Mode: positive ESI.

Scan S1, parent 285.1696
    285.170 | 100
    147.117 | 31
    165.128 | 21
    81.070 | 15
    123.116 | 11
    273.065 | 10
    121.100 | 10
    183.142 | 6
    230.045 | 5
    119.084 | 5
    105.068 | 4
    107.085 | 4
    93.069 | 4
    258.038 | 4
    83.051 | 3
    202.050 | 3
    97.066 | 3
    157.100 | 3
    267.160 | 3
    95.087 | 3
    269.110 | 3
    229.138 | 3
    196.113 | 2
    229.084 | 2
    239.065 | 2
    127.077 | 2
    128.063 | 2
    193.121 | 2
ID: Ion formula C15H25O5+; adduct and structure open. tR 3.7 min.
Chance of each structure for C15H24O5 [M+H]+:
  CC(=O)OCCC(=O)C1(C)CC(OC(C)=O)CC1(C)C: 0.15
  CC(=O)OCCC12OC1(C)CC(OC(C)=O)CC2(C)C: 0.14
  other: 0.71
Peak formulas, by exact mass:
  285.170: C15H25O5+ (precursor)
  267.160: C15H23O4+ (loss of H2O)
  193.121: C12H17O2+ (loss of C3H8O3)
  165.128: C11H17O+
  157.100: C12H13+
  147.117: C11H15+
  123.116: C9H15+
  107.085: C8H11+
  97.066: C6H9O+
  93.069: C7H9+
  81.070: C6H9+

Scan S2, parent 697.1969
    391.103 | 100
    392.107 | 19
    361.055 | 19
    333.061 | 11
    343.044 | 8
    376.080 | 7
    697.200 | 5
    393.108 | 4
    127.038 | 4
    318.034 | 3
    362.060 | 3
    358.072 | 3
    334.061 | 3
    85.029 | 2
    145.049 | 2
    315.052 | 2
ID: Likely formula C31H36O18 ([M+H]+, ion C31H37O18+). tR 3.8 min.
Chance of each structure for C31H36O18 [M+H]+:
  COc1cc(-c2oc3c(OC)c(O)c(OC)c(OC)c3c(=O)c2OC2OC(COC(=O)CC(C)(O)CC(=O)O)C(O)C(O)C2O)ccc1O: 0.26
  other: 0.74
Peak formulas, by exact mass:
  697.200: C31H37O18+ (precursor)
  391.103: C19H19O9+
  361.055: C17H13O9+
  343.044: C17H11O8+
  333.061: C16H13O8+
  127.038: C6H7O3+

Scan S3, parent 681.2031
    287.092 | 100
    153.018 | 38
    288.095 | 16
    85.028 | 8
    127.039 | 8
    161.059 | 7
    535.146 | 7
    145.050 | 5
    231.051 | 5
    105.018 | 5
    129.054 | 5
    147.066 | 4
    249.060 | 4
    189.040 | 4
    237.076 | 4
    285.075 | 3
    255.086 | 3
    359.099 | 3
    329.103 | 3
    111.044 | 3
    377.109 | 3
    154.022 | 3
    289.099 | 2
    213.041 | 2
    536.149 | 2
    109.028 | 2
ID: Likely formula C31H36O17 ([M+H]+, ion C31H37O17+). tR 3.9 min.
Chance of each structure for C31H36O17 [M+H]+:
  COc1ccc(C2CC(=O)c3c(O)cc(OC4OC(COC(=O)CC(=O)O)C(O)C(O)C4OC4OC(C)C(O)C(O)C4O)cc3O2)cc1 (in silico): 0.14
  other: 0.86
Peak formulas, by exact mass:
  535.146: C25H27O13+
  287.092: C16H15O5+
  249.060: C9H13O8+
  231.051: C9H11O7+
  189.040: C7H9O6+
  161.059: C10H9O2+
  153.018: C7H5O4+
  147.066: C6H11O4+
  145.050: C6H9O4+
  129.054: C6H9O3+
  127.039: C6H7O3+
  105.018: C3H5O4+
  85.028: C4H5O2+

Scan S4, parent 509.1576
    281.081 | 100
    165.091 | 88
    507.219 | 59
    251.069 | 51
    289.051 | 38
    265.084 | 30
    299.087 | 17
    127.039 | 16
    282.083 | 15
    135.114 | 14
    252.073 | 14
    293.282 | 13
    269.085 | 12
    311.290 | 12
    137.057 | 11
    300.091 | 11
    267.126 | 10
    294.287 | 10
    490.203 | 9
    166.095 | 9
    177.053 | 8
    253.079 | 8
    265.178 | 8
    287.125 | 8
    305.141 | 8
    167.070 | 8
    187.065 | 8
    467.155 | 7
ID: Unassigned. tR 3.9 min.

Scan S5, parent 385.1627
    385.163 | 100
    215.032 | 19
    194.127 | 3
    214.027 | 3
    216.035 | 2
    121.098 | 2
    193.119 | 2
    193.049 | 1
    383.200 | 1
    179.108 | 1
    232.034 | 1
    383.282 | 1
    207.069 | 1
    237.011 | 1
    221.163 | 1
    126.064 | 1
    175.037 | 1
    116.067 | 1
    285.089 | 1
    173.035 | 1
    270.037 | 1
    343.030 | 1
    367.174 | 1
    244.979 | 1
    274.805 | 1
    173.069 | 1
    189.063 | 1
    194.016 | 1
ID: Ion formula C20H26NaO6+; adduct and structure open. tR 4.1 min.
Peak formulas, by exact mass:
  385.163: C20H26NaO6+ (precursor)
  215.032: C10H8NaO4+
  193.119: C10H18NaO2+
  193.049: C10H9O4+
  175.037: C8H8NaO3+

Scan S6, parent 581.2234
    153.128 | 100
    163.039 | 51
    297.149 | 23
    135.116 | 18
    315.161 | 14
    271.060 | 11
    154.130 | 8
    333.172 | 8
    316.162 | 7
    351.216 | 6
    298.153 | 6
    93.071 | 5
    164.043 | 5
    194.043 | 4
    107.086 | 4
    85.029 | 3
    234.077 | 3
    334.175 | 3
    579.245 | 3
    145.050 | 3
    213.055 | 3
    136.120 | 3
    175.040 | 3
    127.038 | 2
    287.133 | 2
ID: Likely formula C28H36O13 ([M+H]+, ion C28H37O13+). Likely class: Fatty Acyls. tR 4.1 min.
Peak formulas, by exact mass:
  351.216: C20H31O5+
  297.149: C19H21O3+
  271.060: C15H11O5+
  163.039: C9H7O3+
  153.128: C10H17O+
  135.116: C10H15+

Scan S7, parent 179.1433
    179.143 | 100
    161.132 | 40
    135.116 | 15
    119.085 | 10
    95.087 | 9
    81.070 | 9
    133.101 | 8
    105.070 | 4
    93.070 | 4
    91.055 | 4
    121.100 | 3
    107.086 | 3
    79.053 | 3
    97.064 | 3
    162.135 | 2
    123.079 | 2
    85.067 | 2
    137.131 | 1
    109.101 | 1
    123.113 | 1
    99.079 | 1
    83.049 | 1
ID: Ion formula C12H19O+; adduct and structure open. Possibly formed in the source. tR 4.3 min.
Peak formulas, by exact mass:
  179.143: C12H19O+ (precursor)
  161.132: C12H17+ (loss of H2O)
  135.116: C10H15+ (loss of C2H4O)
  133.101: C10H13+ (loss of C2H6O)
  123.079: C8H11O+ (loss of C4H8)
  121.100: C9H13+ (loss of C3H6O)
  119.085: C9H11+ (loss of C3H8O)
  107.086: C8H11+ (loss of C4H8O)
  105.070: C8H9+ (loss of C4H10O)
  97.064: C6H9O+ (loss of C6H10)
  93.070: C7H9+ (loss of C5H10O)
  91.055: C7H7+ (loss of C5H12O)
  81.070: C6H9+ (loss of C6H10O)

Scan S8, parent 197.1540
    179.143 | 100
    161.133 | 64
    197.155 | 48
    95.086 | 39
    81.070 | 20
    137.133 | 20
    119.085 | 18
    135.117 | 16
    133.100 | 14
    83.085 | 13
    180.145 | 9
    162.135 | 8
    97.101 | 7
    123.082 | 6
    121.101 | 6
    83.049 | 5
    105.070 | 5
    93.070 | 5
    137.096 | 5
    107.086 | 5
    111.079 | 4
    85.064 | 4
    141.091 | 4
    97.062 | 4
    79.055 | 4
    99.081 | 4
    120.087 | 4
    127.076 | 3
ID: Ion formula C12H21O2+; adduct and structure open. tR 4.3 min.
Peak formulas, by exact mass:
  197.155: C12H21O2+ (precursor)
  179.143: C12H19O+ (loss of H2O)
  161.133: C12H17+ (loss of 2 H2O)
  141.091: C8H13O2+ (loss of C4H8)
  137.133: C10H17+ (loss of C2H4O2)
  137.096: C9H13O+ (loss of C3H8O)
  135.117: C10H15+ (loss of C2H6O2)
  133.100: C10H13+ (loss of C2H8O2)
  121.101: C9H13+ (loss of C3H8O2)
  119.085: C9H11+ (loss of C3H10O2)
  107.086: C8H11+ (loss of C4H10O2)
  105.070: C8H9+ (loss of C4H12O2)
  97.101: C7H13+
  95.086: C7H11+
  93.070: C7H9+
  85.064: C5H9O+
  83.085: C6H11+
  83.049: C5H7O+
  81.070: C6H9+

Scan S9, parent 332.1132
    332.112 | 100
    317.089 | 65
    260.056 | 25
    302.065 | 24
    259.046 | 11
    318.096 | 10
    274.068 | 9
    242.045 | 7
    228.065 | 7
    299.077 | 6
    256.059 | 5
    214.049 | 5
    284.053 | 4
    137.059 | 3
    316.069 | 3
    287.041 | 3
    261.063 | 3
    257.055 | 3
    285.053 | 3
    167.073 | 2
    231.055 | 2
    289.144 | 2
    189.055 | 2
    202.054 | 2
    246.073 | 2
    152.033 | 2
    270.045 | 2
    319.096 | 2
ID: Likely formula C17H17NO6 ([M+H]+, ion C17H18NO6+). Likely class: Quinolines and derivatives. tR 4.3 min.
Peak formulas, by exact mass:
  332.112: C17H18NO6+ (precursor)
  318.096: C16H16NO6+ (loss of CH2)
  317.089: C16H15NO6+•
  260.056: C13H10NO5+ (loss of C4H8O)
  242.045: C13H8NO4+ (loss of C4H10O2)
  228.065: C13H10NO3+
  137.059: C8H9O2+

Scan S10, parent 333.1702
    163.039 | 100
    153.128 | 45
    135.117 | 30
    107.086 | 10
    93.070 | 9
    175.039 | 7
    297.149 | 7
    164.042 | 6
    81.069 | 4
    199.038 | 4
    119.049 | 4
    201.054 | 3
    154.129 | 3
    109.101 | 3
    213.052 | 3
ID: Ion formula C19H25O5+; adduct and structure open. tR 4.4 min.
Peak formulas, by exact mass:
  297.149: C19H21O3+ (loss of 2 H2O)
  175.039: C10H7O3+
  163.039: C9H7O3+
  153.128: C10H17O+
  135.117: C10H15+
  107.086: C8H11+
  93.070: C7H9+

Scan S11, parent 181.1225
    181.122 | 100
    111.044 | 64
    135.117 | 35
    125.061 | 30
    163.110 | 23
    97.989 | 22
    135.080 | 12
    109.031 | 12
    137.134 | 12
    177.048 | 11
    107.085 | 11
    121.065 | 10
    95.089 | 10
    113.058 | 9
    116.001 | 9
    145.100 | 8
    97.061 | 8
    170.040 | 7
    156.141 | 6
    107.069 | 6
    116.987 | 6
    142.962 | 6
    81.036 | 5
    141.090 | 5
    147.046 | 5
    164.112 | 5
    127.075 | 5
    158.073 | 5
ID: Ion formula C11H17O2+; adduct and structure open. tR 4.5 min.
Chance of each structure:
  Dihydroactinidiolide, CC1(C)CCCC2(C)OC(=O)C=C12 as [M+H]+: 0.26
  3-hexylidene-4-hydroxy-5-methyloxolan-2-one, CCCCCC=C1C(=O)OC(C)C1O as [M+H-H2O]+: 0.06
  8,8-dimethyl-1-oxaspiro[4.5]dec-2-en-4-one, CC1(C)CCC2(CC1)OC=CC2=O as [M+H]+: 0.05
  other: 0.63
Peak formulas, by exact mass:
  181.122: C11H17O2+ (precursor)
  135.117: C10H15+ (loss of CH2O2)
  135.080: C9H11O+ (loss of C2H6O)
  127.075: C7H11O2+ (loss of C4H6)
  125.061: C7H9O2+ (loss of C4H8)
  121.065: C8H9O+ (loss of C3H8O)
  111.044: C6H7O2+ (loss of C5H10)
  107.085: C8H11+ (loss of C3H6O2)

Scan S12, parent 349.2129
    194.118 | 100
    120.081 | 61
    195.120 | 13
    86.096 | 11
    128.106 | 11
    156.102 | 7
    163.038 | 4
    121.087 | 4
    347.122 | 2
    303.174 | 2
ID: Likely formula C19H28N2O4 ([M+H]+, ion C19H29N2O4+). Likely class: Carboxylic acids and derivatives. tR 4.7 min.
Chance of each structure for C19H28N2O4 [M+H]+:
  CCOC(=O)C(Cc1ccccc1)NC(=O)C(CC(C)C)NC(C)=O (in silico): 0.21
  CCOC(=O)C(Cc1ccccc1)NC(=O)C(NC(C)=O)C(C)CC: 0.08
  other: 0.71
Peak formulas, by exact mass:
  194.118: C11H16NO2+
  156.102: C8H14NO2+
  128.106: C7H14NO+
  120.081: C8H10N+
  86.096: C5H12N+

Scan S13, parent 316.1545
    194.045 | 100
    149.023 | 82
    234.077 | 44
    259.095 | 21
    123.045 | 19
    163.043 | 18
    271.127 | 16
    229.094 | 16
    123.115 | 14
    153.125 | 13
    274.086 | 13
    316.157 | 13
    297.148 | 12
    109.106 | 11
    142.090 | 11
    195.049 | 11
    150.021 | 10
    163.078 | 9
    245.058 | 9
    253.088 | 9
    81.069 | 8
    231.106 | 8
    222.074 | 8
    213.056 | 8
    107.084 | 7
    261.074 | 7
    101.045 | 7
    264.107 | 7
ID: Ion formula C18H22NO4+; adduct and structure open. tR 5.1 min.
Peak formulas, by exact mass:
  316.157: C18H22NO4+ (precursor)
  234.077: C12H12NO4+ (loss of C6H10)
  194.045: C9H8NO4+
  149.023: C8H5O3+
  123.045: C7H7O2+

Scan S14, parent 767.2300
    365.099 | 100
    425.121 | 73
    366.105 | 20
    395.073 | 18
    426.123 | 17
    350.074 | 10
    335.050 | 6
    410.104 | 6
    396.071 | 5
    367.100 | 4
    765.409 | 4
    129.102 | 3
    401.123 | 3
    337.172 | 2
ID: Ion formula C40H40NaO14+; adduct and structure open. tR 5.3 min.
Chance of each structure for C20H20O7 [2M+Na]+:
  Tangeritin, COc1ccc(-c2cc(=O)c3c(OC)c(OC)c(OC)c(OC)c3o2)cc1: 0.17
  other: 0.83
Peak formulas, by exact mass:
  425.121: C21H22NaO8+
  395.073: C19H16NaO8+
  365.099: C19H18NaO6+

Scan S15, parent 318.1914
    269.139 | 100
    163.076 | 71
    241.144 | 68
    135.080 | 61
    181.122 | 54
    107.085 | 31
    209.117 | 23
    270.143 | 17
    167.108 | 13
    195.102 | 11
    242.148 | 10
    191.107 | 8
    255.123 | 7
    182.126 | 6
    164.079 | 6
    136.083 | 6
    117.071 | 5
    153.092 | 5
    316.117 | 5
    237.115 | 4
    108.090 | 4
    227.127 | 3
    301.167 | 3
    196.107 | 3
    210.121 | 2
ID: Likely formula C15H24O6 ([M+NH4]+, ion C15H28NO6+). tR 5.5 min.
Peak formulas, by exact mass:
  269.139: C14H21O5+ (loss of CH7NO)
  255.123: C13H19O5+ (loss of C2H9NO)
  241.144: C13H21O4+ (loss of C2H7NO2)
  209.117: C12H17O3+
  191.107: C12H15O2+
  181.122: C11H17O2+
  163.076: C10H11O2+
  135.080: C9H11O+
  107.085: C8H11+

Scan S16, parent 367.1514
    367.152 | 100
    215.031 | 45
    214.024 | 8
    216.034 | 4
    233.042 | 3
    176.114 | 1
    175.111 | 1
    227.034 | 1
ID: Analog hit: 7-[(2E,5E)-7-hydroxy-3,7-dimethylocta-2,5-dienoxy]chromen-2-one | CC(=CCOc1ccc2ccc(=O)oc2c1)CC=CC(C)(C)O | [M+Na]+ | delta +30.0106 | +CH2O. So [M+Na]+ of C20H24O5. tR 5.6 min.
Peak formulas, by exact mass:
  367.152: C20H24NaO5+ (precursor)
  233.042: C10H10NaO5+
  215.031: C10H8NaO4+
  214.024: C10H7NaO4+•
  175.111: C12H15O+

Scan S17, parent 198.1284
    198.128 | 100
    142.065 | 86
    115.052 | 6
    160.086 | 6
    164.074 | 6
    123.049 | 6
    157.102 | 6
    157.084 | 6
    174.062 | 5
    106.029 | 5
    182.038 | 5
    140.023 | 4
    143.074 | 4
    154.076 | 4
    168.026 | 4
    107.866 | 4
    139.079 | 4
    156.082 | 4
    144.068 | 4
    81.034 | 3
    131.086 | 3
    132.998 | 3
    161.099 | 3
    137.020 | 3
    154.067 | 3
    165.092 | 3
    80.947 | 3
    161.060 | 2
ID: Ion formula C14H16N+; adduct and structure open. Possibly formed in the source. tR 5.8 min.
Peak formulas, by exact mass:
  198.128: C14H16N+ (precursor)
  157.102: C12H13+ (loss of C2H3N)
  142.065: C10H8N+ (loss of C4H8)

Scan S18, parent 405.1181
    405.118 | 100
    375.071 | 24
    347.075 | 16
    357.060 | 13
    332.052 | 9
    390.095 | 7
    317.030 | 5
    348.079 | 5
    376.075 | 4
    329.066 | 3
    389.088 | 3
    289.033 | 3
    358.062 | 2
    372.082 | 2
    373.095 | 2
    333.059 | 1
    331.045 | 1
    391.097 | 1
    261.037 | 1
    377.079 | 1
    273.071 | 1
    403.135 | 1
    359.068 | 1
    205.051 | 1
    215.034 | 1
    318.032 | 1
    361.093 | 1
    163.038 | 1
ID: Ion formula C20H21O9+; adduct and structure open. tR 5.9 min.
Peak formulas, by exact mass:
  405.118: C20H21O9+ (precursor)
  390.095: C19H18O9+•
  389.088: C19H17O9+ (loss of CH4)
  375.071: C18H15O9+ (loss of C2H6)
  357.060: C18H13O8+ (loss of C2H8O)
  347.075: C17H15O8+ (loss of C3H6O)
  332.052: C16H12O8+•
  331.045: C16H11O8+ (loss of C4H10O)
  329.066: C17H13O7+ (loss of C3H8O2)
  317.030: C15H9O8+ (loss of C5H12O)
  289.033: C14H9O7+
  215.034: C12H7O4+

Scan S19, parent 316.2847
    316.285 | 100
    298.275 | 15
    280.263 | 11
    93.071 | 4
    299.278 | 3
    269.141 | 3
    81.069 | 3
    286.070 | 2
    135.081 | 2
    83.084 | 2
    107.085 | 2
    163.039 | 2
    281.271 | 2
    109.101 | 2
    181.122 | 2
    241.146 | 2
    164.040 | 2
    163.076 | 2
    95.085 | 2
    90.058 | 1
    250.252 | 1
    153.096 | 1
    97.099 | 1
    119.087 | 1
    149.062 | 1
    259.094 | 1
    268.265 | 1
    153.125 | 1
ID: Ion formula C18H38NO3+; adduct and structure open. tR 5.9 min.
Peak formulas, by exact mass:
  316.285: C18H38NO3+ (precursor)
  298.275: C18H36NO2+ (loss of H2O)
  280.263: C18H34NO+ (loss of 2 H2O)
  250.252: C17H32N+ (loss of CH6O3)
  135.081: C9H11O+
  109.101: C8H13+
  107.085: C8H11+
  95.085: C7H11+
  81.069: C6H9+

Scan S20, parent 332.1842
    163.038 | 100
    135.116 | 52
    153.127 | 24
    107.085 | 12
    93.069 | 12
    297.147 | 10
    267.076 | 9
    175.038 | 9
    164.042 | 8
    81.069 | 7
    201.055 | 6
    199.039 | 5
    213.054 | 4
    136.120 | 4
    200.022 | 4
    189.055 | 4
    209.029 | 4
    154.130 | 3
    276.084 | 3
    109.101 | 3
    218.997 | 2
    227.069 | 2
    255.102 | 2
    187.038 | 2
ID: Likely formula C19H22O4 ([M+NH4]+, ion C19H26NO4+). tR 6.1 min.
Chance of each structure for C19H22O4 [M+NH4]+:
  CC(=CCOc1ccc2ccc(=O)oc2c1)CCC1OC1(C)C: 0.10
  C=C(C)C(O)CCC(C)=CCOc1ccc2ccc(=O)oc2c1: 0.03
  other: 0.87
Peak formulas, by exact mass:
  297.147: C19H21O3+ (loss of H2O + NH3)
  201.055: C12H9O3+
  175.038: C10H7O3+
  163.038: C9H7O3+
  153.127: C10H17O+
  135.116: C10H15+
  107.085: C8H11+
  93.069: C7H9+
  81.069: C6H9+

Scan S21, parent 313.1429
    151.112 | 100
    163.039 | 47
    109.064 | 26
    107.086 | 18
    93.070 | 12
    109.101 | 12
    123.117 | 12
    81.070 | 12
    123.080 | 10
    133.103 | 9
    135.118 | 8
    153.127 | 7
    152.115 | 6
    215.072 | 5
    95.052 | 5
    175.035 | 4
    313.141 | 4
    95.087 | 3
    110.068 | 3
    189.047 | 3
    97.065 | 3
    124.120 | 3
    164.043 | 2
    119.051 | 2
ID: Ion formula C19H21O4+; adduct and structure open. Likely class: Coumarins and derivatives. tR 6.3 min.
Peak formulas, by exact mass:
  313.141: C19H21O4+ (precursor)
  163.039: C9H7O3+
  151.112: C10H15O+
  135.118: C10H15+
  123.117: C9H15+
  123.080: C8H11O+
  109.101: C8H13+
  109.064: C7H9O+
  107.086: C8H11+
  93.070: C7H9+
  81.070: C6H9+

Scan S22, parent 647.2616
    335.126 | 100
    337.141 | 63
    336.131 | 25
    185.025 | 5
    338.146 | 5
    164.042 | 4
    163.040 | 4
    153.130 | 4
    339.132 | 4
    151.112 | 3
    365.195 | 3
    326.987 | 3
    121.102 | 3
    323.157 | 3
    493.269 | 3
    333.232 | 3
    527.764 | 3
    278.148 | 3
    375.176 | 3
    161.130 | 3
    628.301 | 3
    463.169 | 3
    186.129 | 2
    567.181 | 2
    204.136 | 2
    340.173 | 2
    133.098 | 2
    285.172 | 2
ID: Ion formula C38H40NaO8+; adduct and structure open. Another ion of the same compound would help confirm this. tR 6.3 min.
Peak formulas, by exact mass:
  337.141: C19H22NaO4+
  335.126: C19H20NaO4+

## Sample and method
Sample origin: Citrus sinensis
Instrument: maXis 4G
Preparation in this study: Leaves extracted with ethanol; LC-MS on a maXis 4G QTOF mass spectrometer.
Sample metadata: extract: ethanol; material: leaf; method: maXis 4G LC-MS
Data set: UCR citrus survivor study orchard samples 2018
